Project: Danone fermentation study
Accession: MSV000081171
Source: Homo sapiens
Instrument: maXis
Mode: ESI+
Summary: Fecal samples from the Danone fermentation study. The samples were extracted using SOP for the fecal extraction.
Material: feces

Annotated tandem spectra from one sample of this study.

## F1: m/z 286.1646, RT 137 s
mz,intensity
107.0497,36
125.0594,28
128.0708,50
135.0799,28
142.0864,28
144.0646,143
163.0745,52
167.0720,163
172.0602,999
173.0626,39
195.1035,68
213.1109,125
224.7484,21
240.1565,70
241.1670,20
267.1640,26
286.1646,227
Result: Fragments: 213.1109 C11H17O4+, 172.0602 C7H10NO4+, 144.0646 C6H10NO3+, 128.0708 C6H10NO2+. Ion C14H24NO5+, likely [M+H]+ of C14H23NO5; structure open. Likely class: Carboxylic acids and derivatives.

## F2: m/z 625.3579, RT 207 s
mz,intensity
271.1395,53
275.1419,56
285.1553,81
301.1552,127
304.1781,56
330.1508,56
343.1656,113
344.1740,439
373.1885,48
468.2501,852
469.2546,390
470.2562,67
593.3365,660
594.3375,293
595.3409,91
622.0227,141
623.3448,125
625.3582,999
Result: Ion C34H49N4O7+, likely [M+H]+ of C34H48N4O7; structure open. Likely class: Tetrapyrroles and derivatives.

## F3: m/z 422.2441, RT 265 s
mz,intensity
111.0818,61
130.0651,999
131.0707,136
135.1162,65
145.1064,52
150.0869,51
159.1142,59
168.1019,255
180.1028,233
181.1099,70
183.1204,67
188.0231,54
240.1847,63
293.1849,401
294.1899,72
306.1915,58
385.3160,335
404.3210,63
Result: Fragments: 293.1849 C16H25N2O3+, 168.1019 C9H14NO2+, 150.0869 C4H12N3O3+, 135.1162 C10H15+, 130.0651 C9H8N+. Ion C25H32N3O3+, likely [M+H]+ of C25H31N3O3; structure open.

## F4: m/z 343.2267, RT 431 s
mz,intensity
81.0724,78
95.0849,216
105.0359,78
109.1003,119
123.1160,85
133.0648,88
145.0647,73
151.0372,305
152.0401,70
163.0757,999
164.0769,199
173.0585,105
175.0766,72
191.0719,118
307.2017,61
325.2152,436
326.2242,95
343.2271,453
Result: Fragments: 325.2152 C22H29O2+, 163.0757 C10H11O2+. The ion is C22H31O3+.
Candidates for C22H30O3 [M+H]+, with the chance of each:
- C=CCC=CCC=CCCCCCCCc1cccc(O)c1C(=O)O (14%)
- other (86%)

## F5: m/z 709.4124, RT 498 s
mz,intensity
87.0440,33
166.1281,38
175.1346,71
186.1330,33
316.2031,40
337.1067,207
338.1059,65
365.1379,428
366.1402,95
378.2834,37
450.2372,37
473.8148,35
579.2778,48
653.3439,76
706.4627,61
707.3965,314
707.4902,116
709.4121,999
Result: Ion C39H50FN10O2+; neutral C39H49FN10O2, RDBE 20; structure open.
